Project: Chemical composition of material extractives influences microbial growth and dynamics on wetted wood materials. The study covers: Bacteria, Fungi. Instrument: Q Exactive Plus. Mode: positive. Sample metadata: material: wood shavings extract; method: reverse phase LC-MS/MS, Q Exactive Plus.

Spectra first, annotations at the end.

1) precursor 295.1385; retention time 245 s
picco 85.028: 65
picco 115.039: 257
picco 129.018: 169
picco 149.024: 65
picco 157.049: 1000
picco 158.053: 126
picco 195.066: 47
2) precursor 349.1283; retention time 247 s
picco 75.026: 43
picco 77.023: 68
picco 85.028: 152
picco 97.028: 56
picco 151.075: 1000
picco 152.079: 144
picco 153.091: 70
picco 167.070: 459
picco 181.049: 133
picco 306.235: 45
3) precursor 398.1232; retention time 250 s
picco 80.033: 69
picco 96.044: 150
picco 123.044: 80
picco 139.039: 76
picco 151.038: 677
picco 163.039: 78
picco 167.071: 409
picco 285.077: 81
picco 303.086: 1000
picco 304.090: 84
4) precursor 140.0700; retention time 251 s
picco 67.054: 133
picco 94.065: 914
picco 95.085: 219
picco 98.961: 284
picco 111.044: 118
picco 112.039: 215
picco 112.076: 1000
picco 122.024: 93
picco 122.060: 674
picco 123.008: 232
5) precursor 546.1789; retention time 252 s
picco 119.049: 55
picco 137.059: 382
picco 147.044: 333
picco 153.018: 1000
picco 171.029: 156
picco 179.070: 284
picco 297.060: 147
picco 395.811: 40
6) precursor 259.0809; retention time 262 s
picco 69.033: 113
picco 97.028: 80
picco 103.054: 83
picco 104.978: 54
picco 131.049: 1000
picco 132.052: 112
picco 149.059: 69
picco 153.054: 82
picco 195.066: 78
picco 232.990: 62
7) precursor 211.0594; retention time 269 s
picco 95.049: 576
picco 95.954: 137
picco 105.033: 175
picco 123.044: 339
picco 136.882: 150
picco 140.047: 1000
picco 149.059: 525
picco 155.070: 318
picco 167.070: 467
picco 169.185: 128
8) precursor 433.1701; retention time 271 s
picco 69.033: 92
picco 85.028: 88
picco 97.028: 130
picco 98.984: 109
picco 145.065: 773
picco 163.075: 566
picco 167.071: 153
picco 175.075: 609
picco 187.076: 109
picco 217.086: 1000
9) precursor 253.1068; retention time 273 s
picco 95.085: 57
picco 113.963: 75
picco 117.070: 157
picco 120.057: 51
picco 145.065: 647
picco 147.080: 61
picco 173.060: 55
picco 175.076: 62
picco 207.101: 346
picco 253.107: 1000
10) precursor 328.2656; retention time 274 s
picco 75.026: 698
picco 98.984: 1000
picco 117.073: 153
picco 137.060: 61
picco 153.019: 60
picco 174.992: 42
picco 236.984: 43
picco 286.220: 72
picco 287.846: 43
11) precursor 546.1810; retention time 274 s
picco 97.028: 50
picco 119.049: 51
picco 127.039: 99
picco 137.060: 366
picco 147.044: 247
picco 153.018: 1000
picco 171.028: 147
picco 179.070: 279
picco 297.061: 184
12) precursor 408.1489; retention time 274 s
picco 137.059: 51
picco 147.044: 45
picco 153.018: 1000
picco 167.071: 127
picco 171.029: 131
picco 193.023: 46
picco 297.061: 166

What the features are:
1 (295.1385): Peaks explained: 157.049 C7H9O4+, 149.024 C8H5O3+, 129.018 C5H5O4+, 115.039 C5H7O3+, 85.028 C4H5O2+. C12H23O8+; most likely C12H22O8 as [M+H]+. No structure assigned.
2 (349.1283): C18H21O7+; most likely C18H20O7 as [M+H]+. No structure assigned.
3 (398.1232): Level 4: C21H20NO7+.
4 (140.0700): Ion formula C7H10NO2+; adduct and structure open.
5 (546.1789): Fragment formulas: 297.060 C13H13O8+, 179.070 C10H11O3+, 171.029 C7H7O5+, 153.018 C7H5O4+, 147.044 C9H7O2+, 137.059 C8H9O2+. C23H32NO14+; most likely C23H28O14 as [M+NH4]+. No structure assigned.
Possible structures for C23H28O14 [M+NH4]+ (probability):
  Debenzoylgalloylpaeoniflorin, CC12CC3(O)OC(O1)C1(CO)C3CC21OC1OC(COC(=O)c2cc(O)c(O)c(O)c2)C(O)C(O)C1O 0.19
  COc1cc(C(O)C(CO)OC2OC(COC(=O)c3cc(O)c(O)c(O)c3)C(O)C(O)C2O)ccc1O 0.13
  COc1ccc(C(O)C(O)CO)cc1OC1OC(COC(=O)c2cc(O)c(O)c(O)c2)C(O)C(O)C1O 0.06
  CC12CC(O)C3CC1(OC1OC(COC(=O)c4cc(O)c(O)c(O)c4)C(O)C(O)C1O)C3(CO)C(=O)O2 0.05
  COc1cc(C(O)C(O)CO)ccc1OC1OC(COC(=O)c2cc(O)c(O)c(O)c2)C(O)C(O)C1O (in silico) 0.04
  none of these 0.53
6 (259.0809): Assigned ions: 131.049 C9H7O+, 103.054 C8H7+, 69.033 C4H5O+. Ion formula C11H15O7+; adduct and structure open.
7 (211.0594): Main product ions: 167.070 C9H11O3+, 149.059 C9H9O2+, 95.049 C6H7O+. C10H11O5+; most likely C10H10O5 as [M+H]+. No structure assigned.
Possible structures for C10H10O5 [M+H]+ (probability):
  COc1cc(C=O)cc(OC)c1OC=O (in silico) 0.11
  2-(4-hydroxy-3,5-dimethoxyphenyl)-2-oxoacetaldehyde, COc1cc(C(=O)C=O)cc(OC)c1O 0.06
  none of these 0.83
8 (433.1701): Ion formula C19H29O11+; adduct and structure open.
9 (253.1068): Ion formula C13H17O5+; adduct and structure open.
10 (328.2656): No confident match or formula.
11 (546.1810): C23H32NO14+; most likely C23H28O14 as [M+NH4]+. No structure assigned.
Possible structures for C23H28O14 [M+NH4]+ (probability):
  Debenzoylgalloylpaeoniflorin, CC12CC3(O)OC(O1)C1(CO)C3CC21OC1OC(COC(=O)c2cc(O)c(O)c(O)c2)C(O)C(O)C1O 0.19
  COc1cc(C(O)C(CO)OC2OC(COC(=O)c3cc(O)c(O)c(O)c3)C(O)C(O)C2O)ccc1O 0.13
  COc1ccc(C(O)C(O)CO)cc1OC1OC(COC(=O)c2cc(O)c(O)c(O)c2)C(O)C(O)C1O 0.06
  CC12CC(O)C3CC1(OC1OC(COC(=O)c4cc(O)c(O)c(O)c4)C(O)C(O)C1O)C3(CO)C(=O)O2 0.05
  COc1cc(C(O)C(O)CO)ccc1OC1OC(COC(=O)c2cc(O)c(O)c(O)c2)C(O)C(O)C1O (in silico) 0.04
  none of these 0.53
12 (408.1489): C16H26NO11+; most likely C16H22O11 as [M+NH4]+. No structure assigned. Class: Benzene and substituted derivatives.
Possible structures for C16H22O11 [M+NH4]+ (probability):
  CC(O)COC1OC(COC(=O)c2cc(O)c(O)c(O)c2)C(O)C(O)C1O 0.49
  CC(CO)OC1OC(COC(=O)c2cc(O)c(O)c(O)c2)C(O)C(O)C1O (in silico) 0.07
  none of these 0.44
